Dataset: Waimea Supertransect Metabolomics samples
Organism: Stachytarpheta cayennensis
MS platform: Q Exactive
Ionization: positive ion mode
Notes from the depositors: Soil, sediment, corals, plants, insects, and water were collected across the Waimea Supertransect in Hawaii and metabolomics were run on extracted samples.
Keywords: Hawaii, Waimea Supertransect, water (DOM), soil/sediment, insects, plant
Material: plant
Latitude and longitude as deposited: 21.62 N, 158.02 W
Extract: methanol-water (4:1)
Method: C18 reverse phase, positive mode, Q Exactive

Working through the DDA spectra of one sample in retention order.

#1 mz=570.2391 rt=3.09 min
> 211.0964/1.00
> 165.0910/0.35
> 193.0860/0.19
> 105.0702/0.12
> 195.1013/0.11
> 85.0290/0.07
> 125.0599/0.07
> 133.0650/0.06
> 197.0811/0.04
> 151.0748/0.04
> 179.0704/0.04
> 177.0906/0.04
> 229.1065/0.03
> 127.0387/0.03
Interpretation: C23H40NO15+; most likely C23H36O15 as [M+NH4]+. No structure assigned. Class: Prenol lipids.
Annotated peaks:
85.0290 = C4H5O2+
105.0702 = C8H9+
125.0599 = C7H9O2+
133.0650 = C9H9O+
151.0748 = C9H11O2+
165.0910 = C10H13O2+
193.0860 = C11H13O3+
195.1013 = C11H15O3+
197.0811 = C10H13O4+
211.0964 = C11H15O4+

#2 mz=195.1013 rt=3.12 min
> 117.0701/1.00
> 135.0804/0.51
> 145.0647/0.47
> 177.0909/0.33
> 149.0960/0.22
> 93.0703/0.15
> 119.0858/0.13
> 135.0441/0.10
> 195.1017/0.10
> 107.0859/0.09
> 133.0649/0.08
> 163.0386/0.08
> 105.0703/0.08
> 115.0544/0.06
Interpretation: The ion is C11H15O3+.
Annotated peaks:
93.0703 = C7H9+
105.0703 = C8H9+
107.0859 = C8H11+
115.0544 = C9H7+
117.0701 = C9H9+
119.0858 = C9H11+
133.0649 = C9H9O+
135.0441 = C8H7O2+
135.0804 = C9H11O+
145.0647 = C10H9O+
149.0960 = C10H13O+
177.0909 = C11H13O2+
195.1017 = precursor

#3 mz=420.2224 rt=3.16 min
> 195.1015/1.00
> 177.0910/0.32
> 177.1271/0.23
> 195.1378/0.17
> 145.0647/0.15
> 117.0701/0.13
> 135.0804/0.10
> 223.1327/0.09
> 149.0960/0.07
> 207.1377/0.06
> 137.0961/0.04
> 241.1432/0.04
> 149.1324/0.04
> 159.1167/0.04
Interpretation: C19H34NO9+; most likely C19H30O9 as [M+NH4]+. No structure assigned.
Annotated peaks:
117.0701 = C9H9+
135.0804 = C9H11O+
137.0961 = C9H13O+
145.0647 = C10H9O+
149.0960 = C10H13O+
177.0910 = C11H13O2+
177.1271 = C12H17O+
195.1015 = C11H15O3+
195.1378 = C12H19O2+
207.1377 = C13H19O2+
223.1327 = C13H19O3+

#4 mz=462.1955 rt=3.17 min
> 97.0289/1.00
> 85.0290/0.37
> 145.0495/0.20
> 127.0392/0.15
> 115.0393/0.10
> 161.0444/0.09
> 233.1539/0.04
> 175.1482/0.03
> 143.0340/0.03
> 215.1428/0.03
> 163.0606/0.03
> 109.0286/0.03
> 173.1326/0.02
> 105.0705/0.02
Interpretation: C20H32NO11+; most likely C20H28O11 as [M+NH4]+. No structure assigned. Class: Organooxygen compounds.
Annotated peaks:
85.0290 = C4H5O2+
97.0289 = C5H5O2+
115.0393 = C5H7O3+
127.0392 = C6H7O3+
145.0495 = C6H9O4+
161.0444 = C6H9O5+
233.1539 = C15H21O2+

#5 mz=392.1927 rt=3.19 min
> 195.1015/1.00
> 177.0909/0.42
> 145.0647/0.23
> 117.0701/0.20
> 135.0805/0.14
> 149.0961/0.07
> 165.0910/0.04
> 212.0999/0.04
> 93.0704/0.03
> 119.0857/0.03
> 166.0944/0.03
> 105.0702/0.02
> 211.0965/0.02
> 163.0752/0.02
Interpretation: C17H30NO9+; most likely C17H26O9 as [M+NH4]+. No structure assigned.
Annotated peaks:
117.0701 = C9H9+
135.0805 = C9H11O+
145.0647 = C10H9O+
149.0961 = C10H13O+
165.0910 = C10H13O2+
177.0909 = C11H13O2+
195.1015 = C11H15O3+

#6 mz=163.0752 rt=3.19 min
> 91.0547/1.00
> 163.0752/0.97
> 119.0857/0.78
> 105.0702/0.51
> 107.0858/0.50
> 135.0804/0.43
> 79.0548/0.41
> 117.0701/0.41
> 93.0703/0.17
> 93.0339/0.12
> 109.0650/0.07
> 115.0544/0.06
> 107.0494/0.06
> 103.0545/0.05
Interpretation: The ion is C10H11O2+.
Annotated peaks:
79.0548 = C6H7+
91.0547 = C7H7+
93.0339 = C6H5O+
93.0703 = C7H9+
103.0545 = C8H7+
105.0702 = C8H9+
107.0494 = C7H7O+
107.0858 = C8H11+
109.0650 = C7H9O+
115.0544 = C9H7+
117.0701 = C9H9+
119.0857 = C9H11+
135.0804 = C9H11O+
163.0752 = precursor

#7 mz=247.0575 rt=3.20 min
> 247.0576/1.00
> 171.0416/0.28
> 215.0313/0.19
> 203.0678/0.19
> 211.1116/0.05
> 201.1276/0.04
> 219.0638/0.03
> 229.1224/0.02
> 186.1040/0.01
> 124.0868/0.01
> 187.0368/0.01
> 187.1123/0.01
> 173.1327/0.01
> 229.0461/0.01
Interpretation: C11H12NaO5+; most likely C11H12O5 as [M+Na]+. No structure assigned.
Annotated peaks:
171.0416 = C9H8NaO2+
203.0678 = C10H12NaO3+
215.0313 = C10H8NaO4+
219.0638 = C10H12NaO4+
247.0576 = precursor

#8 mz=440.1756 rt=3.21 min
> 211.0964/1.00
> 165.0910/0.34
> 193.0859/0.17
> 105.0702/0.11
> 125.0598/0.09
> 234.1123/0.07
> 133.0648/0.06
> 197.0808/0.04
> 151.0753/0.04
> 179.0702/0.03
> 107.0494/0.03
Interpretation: C17H30NO12+; most likely C17H26O12 as [M+NH4]+. No structure assigned.
Annotated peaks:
105.0702 = C8H9+
125.0598 = C7H9O2+
133.0648 = C9H9O+
151.0753 = C9H11O2+
165.0910 = C10H13O2+
193.0859 = C11H13O3+
197.0808 = C10H13O4+
211.0964 = C11H15O4+
234.1123 = C13H16NO3+

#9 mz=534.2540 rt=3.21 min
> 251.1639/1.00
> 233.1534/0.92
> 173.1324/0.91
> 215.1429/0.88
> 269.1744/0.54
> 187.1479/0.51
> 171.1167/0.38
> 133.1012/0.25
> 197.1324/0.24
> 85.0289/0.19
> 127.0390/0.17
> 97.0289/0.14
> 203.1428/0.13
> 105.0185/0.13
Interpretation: C24H40NO12+; most likely C24H36O12 as [M+NH4]+. No structure assigned.
Annotated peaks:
85.0289 = C4H5O2+
97.0289 = C5H5O2+
105.0185 = C3H5O4+
127.0390 = C6H7O3+
133.1012 = C10H13+
171.1167 = C13H15+
173.1324 = C13H17+
187.1479 = C14H19+
197.1324 = C15H17+
203.1428 = C14H19O+
215.1429 = C15H19O+
233.1534 = C15H21O2+
251.1639 = C15H23O3+
269.1744 = C15H25O4+

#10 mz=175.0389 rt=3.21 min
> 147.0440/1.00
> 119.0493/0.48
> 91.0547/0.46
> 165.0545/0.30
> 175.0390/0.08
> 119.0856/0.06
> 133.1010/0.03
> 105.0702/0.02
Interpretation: The ion is C10H7O3+.
Annotated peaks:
91.0547 = C7H7+
119.0493 = C8H7O+
147.0440 = C9H7O2+
175.0390 = precursor

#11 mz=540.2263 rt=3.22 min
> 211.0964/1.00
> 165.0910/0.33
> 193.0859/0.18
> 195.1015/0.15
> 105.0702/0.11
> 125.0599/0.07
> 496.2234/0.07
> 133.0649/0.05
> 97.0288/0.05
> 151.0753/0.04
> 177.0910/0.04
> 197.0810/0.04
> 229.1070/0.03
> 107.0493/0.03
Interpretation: C22H38NO14+; most likely C22H34O14 as [M+NH4]+. No structure assigned.
Annotated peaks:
97.0288 = C5H5O2+
105.0702 = C8H9+
125.0599 = C7H9O2+
133.0649 = C9H9O+
165.0910 = C10H13O2+
193.0859 = C11H13O3+
195.1015 = C11H15O3+
211.0964 = C11H15O4+

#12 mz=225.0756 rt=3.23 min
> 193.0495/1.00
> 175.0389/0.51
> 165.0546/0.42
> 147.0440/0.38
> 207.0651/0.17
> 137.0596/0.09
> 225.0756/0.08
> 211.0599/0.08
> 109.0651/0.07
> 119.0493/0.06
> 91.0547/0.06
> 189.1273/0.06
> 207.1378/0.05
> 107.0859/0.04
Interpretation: The ion is C11H13O5+.
Annotated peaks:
91.0547 = C7H7+
107.0859 = C8H11+
109.0651 = C7H9O+
119.0493 = C8H7O+
137.0596 = C8H9O2+
147.0440 = C9H7O2+
165.0546 = C9H9O3+
175.0389 = C10H7O3+
193.0495 = C10H9O4+
207.0651 = C11H11O4+
211.0599 = C10H11O5+
225.0756 = precursor

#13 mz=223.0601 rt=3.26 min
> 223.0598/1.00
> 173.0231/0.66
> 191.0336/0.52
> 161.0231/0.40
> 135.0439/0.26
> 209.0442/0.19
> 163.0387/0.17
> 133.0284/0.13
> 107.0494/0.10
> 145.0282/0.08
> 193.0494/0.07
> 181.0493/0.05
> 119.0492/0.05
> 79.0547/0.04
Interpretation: The ion is C11H11O5+.
Annotated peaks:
79.0547 = C6H7+
107.0494 = C7H7O+
119.0492 = C8H7O+
133.0284 = C8H5O2+
135.0439 = C8H7O2+
145.0282 = C9H5O2+
161.0231 = C9H5O3+
163.0387 = C9H7O3+
181.0493 = C9H9O4+
191.0336 = C10H7O4+
193.0494 = C10H9O4+
209.0442 = C10H9O5+
223.0598 = precursor

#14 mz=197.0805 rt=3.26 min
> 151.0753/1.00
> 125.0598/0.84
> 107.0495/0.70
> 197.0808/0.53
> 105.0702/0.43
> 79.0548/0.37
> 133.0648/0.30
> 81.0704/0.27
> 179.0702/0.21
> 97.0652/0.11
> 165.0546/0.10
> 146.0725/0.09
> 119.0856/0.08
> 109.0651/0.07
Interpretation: C10H13O4+; most likely C10H12O4 as [M+H]+. No structure assigned.
Annotated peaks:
79.0548 = C6H7+
81.0704 = C6H9+
97.0652 = C6H9O+
105.0702 = C8H9+
107.0495 = C7H7O+
109.0651 = C7H9O+
119.0856 = C9H11+
125.0598 = C7H9O2+
133.0648 = C9H9O+
151.0753 = C9H11O2+
165.0546 = C9H9O3+
179.0702 = C10H11O3+
197.0808 = precursor

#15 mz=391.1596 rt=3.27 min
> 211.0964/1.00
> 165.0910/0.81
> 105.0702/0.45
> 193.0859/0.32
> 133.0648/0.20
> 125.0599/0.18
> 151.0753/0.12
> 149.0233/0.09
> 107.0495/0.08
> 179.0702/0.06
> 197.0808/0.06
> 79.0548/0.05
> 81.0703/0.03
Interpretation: C17H27O10+; most likely C17H26O10 as [M+H]+. No structure assigned. Class: Prenol lipids.
Annotated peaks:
79.0548 = C6H7+
105.0702 = C8H9+
107.0495 = C7H7O+
125.0599 = C7H9O2+
133.0648 = C9H9O+
149.0233 = C8H5O3+
151.0753 = C9H11O2+
165.0910 = C10H13O2+
179.0702 = C10H11O3+
193.0859 = C11H13O3+
197.0808 = C10H13O4+
211.0964 = C11H15O4+
Candidates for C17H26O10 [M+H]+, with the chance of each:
17% Mussaenoside, COC(=O)C1=COC(OC2OC(CO)C(O)C(O)C2O)C2C1CCC2(C)O
8% COC(=O)C1COC(OC2OC(CO)C(O)C(O)C2O)C2C(CO)=CCC12
5% COC(=O)C1COC(=O)C2C(C)CC(OC3OC(CO)C(O)C(O)C3O)C12
5% COC(=O)C1=COC(OCC2OC(O)C(O)C(O)C2O)C2C1CCC2(C)O
65% none of these

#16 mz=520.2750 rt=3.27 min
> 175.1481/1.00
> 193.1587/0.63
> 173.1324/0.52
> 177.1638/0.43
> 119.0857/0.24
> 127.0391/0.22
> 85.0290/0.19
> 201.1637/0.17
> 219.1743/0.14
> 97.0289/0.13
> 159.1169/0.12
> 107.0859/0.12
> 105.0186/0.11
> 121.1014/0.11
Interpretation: C24H42NO11+; most likely C24H38O11 as [M+NH4]+. No structure assigned.
Annotated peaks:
85.0290 = C4H5O2+
97.0289 = C5H5O2+
105.0186 = C3H5O4+
107.0859 = C8H11+
119.0857 = C9H11+
121.1014 = C9H13+
127.0391 = C6H7O3+
159.1169 = C12H15+
173.1324 = C13H17+
175.1481 = C13H19+
177.1638 = C13H21+
193.1587 = C13H21O+
201.1637 = C15H21+
219.1743 = C15H23O+

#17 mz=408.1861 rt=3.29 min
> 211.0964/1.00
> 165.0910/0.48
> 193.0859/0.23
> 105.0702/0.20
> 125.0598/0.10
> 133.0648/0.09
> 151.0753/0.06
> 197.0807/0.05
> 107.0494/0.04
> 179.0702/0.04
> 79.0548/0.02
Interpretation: C17H30NO10+; most likely C17H26O10 as [M+NH4]+. No structure assigned.
Annotated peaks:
105.0702 = C8H9+
107.0494 = C7H7O+
125.0598 = C7H9O2+
133.0648 = C9H9O+
151.0753 = C9H11O2+
165.0910 = C10H13O2+
193.0859 = C11H13O3+
197.0807 = C10H13O4+
211.0964 = C11H15O4+
Candidates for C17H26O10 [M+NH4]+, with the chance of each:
13% Mussaenoside, COC(=O)C1=COC(OC2OC(CO)C(O)C(O)C2O)C2C1CCC2(C)O
9% COC(=O)C1COC(OC2OC(CO)C(O)C(O)C2O)C2C(CO)=CCC12
78% none of these

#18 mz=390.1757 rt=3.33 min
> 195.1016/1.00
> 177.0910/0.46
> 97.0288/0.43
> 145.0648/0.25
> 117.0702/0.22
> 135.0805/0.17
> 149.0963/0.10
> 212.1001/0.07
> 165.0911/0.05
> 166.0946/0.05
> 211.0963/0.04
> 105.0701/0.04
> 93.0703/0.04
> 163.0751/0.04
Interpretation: C17H28NO9+; most likely C17H24O9 as [M+NH4]+. No structure assigned.
Annotated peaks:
93.0703 = C7H9+
97.0288 = C5H5O2+
105.0701 = C8H9+
117.0702 = C9H9+
135.0805 = C9H11O+
145.0648 = C10H9O+
149.0963 = C10H13O+
163.0751 = C10H11O2+
165.0911 = C10H13O2+
177.0910 = C11H13O2+
195.1016 = C11H15O3+
211.0963 = C11H15O4+

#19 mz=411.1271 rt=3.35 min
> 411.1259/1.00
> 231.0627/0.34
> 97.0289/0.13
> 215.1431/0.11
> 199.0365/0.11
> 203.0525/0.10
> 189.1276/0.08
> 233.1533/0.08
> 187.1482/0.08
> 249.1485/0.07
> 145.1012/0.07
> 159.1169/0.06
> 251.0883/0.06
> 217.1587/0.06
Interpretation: C17H24NaO10+; most likely C17H24O10 as [M+Na]+. No structure assigned.
Annotated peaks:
97.0289 = C5H5O2+
145.1012 = C11H13+
159.1169 = C12H15+
187.1482 = C14H19+
189.1276 = C13H17O+
199.0365 = C10H8NaO3+
203.0525 = C6H12NaO6+
215.1431 = C15H19O+
231.0627 = C11H12NaO4+
249.1485 = C15H21O3+
411.1259 = precursor
Candidates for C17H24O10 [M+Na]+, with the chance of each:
10% COC(=O)C1=COC(OC2OC(CO)C(O)C(O)C2O)C2C1=CCC2(C)O
90% none of these

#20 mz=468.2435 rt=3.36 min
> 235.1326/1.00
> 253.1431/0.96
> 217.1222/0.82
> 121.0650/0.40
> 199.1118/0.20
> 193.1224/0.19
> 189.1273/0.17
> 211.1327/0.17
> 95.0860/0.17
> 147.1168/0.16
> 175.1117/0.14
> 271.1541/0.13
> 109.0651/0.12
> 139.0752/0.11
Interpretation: C20H38NO11+; most likely C20H34O11 as [M+NH4]+. No structure assigned.
Annotated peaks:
95.0860 = C7H11+
109.0651 = C7H9O+
121.0650 = C8H9O+
139.0752 = C8H11O2+
147.1168 = C11H15+
175.1117 = C12H15O+
189.1273 = C13H17O+
193.1224 = C12H17O2+
199.1118 = C14H15O+
211.1327 = C12H19O3+
217.1222 = C14H17O2+
235.1326 = C14H19O3+
253.1431 = C14H21O4+
271.1541 = C14H23O5+

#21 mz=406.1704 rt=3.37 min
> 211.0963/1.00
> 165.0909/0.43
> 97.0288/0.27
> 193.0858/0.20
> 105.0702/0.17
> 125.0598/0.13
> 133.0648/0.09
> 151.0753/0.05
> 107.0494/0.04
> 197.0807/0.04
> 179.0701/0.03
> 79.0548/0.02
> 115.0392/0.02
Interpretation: C17H28NO10+; most likely C17H24O10 as [M+NH4]+. No structure assigned. Class: Prenol lipids.
Annotated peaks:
97.0288 = C5H5O2+
105.0702 = C8H9+
107.0494 = C7H7O+
125.0598 = C7H9O2+
133.0648 = C9H9O+
151.0753 = C9H11O2+
165.0909 = C10H13O2+
193.0858 = C11H13O3+
197.0807 = C10H13O4+
211.0963 = C11H15O4+

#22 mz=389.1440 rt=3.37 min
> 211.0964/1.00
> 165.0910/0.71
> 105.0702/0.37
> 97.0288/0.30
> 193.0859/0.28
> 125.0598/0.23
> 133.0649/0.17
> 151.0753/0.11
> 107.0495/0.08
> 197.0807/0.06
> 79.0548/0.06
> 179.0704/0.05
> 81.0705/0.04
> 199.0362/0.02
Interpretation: C17H25O10+; most likely C17H24O10 as [M+H]+. No structure assigned.
Annotated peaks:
79.0548 = C6H7+
81.0705 = C6H9+
97.0288 = C5H5O2+
105.0702 = C8H9+
107.0495 = C7H7O+
125.0598 = C7H9O2+
133.0649 = C9H9O+
151.0753 = C9H11O2+
165.0910 = C10H13O2+
179.0704 = C10H11O3+
193.0859 = C11H13O3+
197.0807 = C10H13O4+
211.0964 = C11H15O4+

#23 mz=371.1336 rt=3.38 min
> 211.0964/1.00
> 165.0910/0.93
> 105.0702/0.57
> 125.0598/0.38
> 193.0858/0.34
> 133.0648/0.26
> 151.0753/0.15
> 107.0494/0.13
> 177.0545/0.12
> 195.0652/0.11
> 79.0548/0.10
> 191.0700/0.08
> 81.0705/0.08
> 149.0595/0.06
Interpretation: The ion is C17H23O9+.
Annotated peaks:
79.0548 = C6H7+
81.0705 = C6H9+
105.0702 = C8H9+
107.0494 = C7H7O+
125.0598 = C7H9O2+
133.0648 = C9H9O+
149.0595 = C9H9O2+
151.0753 = C9H11O2+
165.0910 = C10H13O2+
177.0545 = C10H9O3+
191.0700 = C11H11O3+
193.0858 = C11H13O3+
195.0652 = C10H11O4+
211.0964 = C11H15O4+
Candidates, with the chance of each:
17% Verbenalin, COC(=O)C1=COC(OC2OC(CO)C(O)C(O)C2O)C2C(C)CC(=O)C12 as [M+H-H2O]+
4% COC(=O)C1=COC(OC2OC3COC(C3O)C2O)C2C(C)C(=O)CC12 as [M+H]+
79% none of these

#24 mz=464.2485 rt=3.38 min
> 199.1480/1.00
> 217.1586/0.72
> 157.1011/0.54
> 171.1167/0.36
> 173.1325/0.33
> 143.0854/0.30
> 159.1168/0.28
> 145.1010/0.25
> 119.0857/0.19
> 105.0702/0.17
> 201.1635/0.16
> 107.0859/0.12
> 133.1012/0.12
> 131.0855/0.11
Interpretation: C21H38NO10+; most likely C21H34O10 as [M+NH4]+. No structure assigned.
Annotated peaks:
105.0702 = C8H9+
107.0859 = C8H11+
119.0857 = C9H11+
131.0855 = C10H11+
133.1012 = C10H13+
143.0854 = C11H11+
145.1010 = C11H13+
157.1011 = C12H13+
159.1168 = C12H15+
171.1167 = C13H15+
173.1325 = C13H17+
199.1480 = C15H19+
201.1635 = C15H21+
217.1586 = C15H21O+

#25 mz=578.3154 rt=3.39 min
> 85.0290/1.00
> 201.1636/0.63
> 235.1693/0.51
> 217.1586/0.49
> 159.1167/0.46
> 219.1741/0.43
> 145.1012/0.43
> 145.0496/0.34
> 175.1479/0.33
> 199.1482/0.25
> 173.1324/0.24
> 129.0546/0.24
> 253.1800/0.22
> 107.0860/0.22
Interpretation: C27H48NO12+; most likely C27H44O12 as [M+NH4]+. No structure assigned.
Annotated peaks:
85.0290 = C4H5O2+
107.0860 = C8H11+
129.0546 = C6H9O3+
145.0496 = C6H9O4+
145.1012 = C11H13+
159.1167 = C12H15+
173.1324 = C13H17+
175.1479 = C13H19+
199.1482 = C15H19+
201.1636 = C15H21+
217.1586 = C15H21O+
219.1741 = C15H23O+
235.1693 = C15H23O2+
253.1800 = C15H25O3+

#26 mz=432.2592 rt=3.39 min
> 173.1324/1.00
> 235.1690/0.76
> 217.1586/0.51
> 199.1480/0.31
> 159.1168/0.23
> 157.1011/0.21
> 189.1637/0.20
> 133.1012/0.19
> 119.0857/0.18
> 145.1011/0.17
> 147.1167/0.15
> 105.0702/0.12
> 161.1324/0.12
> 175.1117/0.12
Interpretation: C21H38NO8+; most likely C21H34O8 as [M+NH4]+. No structure assigned.
Annotated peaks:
105.0702 = C8H9+
119.0857 = C9H11+
133.1012 = C10H13+
145.1011 = C11H13+
147.1167 = C11H15+
157.1011 = C12H13+
159.1168 = C12H15+
161.1324 = C12H17+
173.1324 = C13H17+
175.1117 = C12H15O+
189.1637 = C14H21+
199.1480 = C15H19+
217.1586 = C15H21O+
235.1690 = C15H23O2+

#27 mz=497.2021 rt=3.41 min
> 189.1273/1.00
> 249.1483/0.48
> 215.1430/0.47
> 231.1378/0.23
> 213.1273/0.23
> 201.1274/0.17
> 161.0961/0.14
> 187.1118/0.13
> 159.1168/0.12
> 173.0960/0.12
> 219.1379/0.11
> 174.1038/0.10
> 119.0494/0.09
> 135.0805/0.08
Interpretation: The ion is C24H33O11+.
Annotated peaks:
119.0494 = C8H7O+
135.0805 = C9H11O+
159.1168 = C12H15+
161.0961 = C11H13O+
173.0960 = C12H13O+
174.1038 = C12H14O+•
187.1118 = C13H15O+
189.1273 = C13H17O+
201.1274 = C14H17O+
213.1273 = C15H17O+
215.1430 = C15H19O+
219.1379 = C14H19O2+
231.1378 = C15H19O2+
249.1483 = C15H21O3+

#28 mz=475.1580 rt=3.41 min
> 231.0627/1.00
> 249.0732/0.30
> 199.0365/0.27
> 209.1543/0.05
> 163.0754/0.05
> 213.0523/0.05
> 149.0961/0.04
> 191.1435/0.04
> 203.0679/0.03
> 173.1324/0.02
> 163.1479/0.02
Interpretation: The ion is C22H28NaO10+.
Annotated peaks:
163.0754 = C10H11O2+
199.0365 = C10H8NaO3+
209.1543 = C13H21O2+
213.0523 = C11H10NaO3+
231.0627 = C11H12NaO4+
249.0732 = C11H14NaO5+
Candidates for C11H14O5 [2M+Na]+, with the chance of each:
30% Genipin, COC(=O)C1=COC(O)C2C(CO)=CCC12
70% none of these

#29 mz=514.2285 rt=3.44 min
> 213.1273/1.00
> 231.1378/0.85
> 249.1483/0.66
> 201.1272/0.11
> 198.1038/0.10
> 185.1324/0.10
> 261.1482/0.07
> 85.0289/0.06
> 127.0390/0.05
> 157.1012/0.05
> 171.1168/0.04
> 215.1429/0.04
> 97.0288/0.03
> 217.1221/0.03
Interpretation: C24H36NO11+; most likely C24H32O11 as [M+NH4]+. No structure assigned.
Annotated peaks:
85.0289 = C4H5O2+
127.0390 = C6H7O3+
157.1012 = C12H13+
185.1324 = C14H17+
198.1038 = C14H14O+•
201.1272 = C14H17O+
213.1273 = C15H17O+
231.1378 = C15H19O2+
249.1483 = C15H21O3+
261.1482 = C16H21O3+

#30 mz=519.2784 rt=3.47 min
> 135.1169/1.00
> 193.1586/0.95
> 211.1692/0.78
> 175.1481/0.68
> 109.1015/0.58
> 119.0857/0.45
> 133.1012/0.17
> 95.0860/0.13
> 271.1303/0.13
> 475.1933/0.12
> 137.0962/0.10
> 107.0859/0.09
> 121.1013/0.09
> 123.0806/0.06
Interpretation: C25H43O11+; most likely C25H42O11 as [M+H]+. No structure assigned. Class: Fatty Acyls.
Annotated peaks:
95.0860 = C7H11+
107.0859 = C8H11+
109.1015 = C8H13+
119.0857 = C9H11+
121.1013 = C9H13+
123.0806 = C8H11O+
133.1012 = C10H13+
135.1169 = C10H15+
137.0962 = C9H13O+
175.1481 = C13H19+
193.1586 = C13H21O+
211.1692 = C13H23O2+

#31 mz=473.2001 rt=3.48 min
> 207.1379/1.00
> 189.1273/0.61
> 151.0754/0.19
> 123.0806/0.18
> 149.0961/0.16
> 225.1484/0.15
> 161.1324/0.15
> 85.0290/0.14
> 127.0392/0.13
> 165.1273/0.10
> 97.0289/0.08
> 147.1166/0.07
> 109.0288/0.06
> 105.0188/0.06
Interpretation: The ion is C22H33O11+.
Annotated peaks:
85.0290 = C4H5O2+
97.0289 = C5H5O2+
105.0188 = C3H5O4+
109.0288 = C6H5O2+
123.0806 = C8H11O+
127.0392 = C6H7O3+
147.1166 = C11H15+
149.0961 = C10H13O+
151.0754 = C9H11O2+
161.1324 = C12H17+
165.1273 = C11H17O+
189.1273 = C13H17O+
207.1379 = C13H19O2+
225.1484 = C13H21O3+

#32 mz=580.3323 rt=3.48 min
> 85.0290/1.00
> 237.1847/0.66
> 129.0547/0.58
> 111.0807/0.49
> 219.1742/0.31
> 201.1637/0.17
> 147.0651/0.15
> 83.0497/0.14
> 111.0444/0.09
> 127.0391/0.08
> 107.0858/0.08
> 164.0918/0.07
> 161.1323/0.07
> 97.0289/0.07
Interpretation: C27H50NO12+; most likely C27H46O12 as [M+NH4]+. No structure assigned.
Annotated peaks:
83.0497 = C5H7O+
85.0290 = C4H5O2+
97.0289 = C5H5O2+
107.0858 = C8H11+
111.0444 = C6H7O2+
111.0807 = C7H11O+
127.0391 = C6H7O3+
129.0547 = C6H9O3+
147.0651 = C6H11O4+
161.1323 = C12H17+
164.0918 = C6H14NO4+
201.1637 = C15H21+
219.1742 = C15H23O+
237.1847 = C15H25O2+

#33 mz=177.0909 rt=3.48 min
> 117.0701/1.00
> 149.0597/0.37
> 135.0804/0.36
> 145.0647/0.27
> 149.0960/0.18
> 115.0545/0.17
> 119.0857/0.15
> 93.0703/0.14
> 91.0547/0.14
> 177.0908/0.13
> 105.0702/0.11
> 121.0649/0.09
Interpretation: The ion is C11H13O2+.
Annotated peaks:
91.0547 = C7H7+
93.0703 = C7H9+
105.0702 = C8H9+
115.0545 = C9H7+
117.0701 = C9H9+
119.0857 = C9H11+
121.0649 = C8H9O+
135.0804 = C9H11O+
145.0647 = C10H9O+
149.0597 = C9H9O2+
149.0960 = C10H13O+
177.0908 = precursor
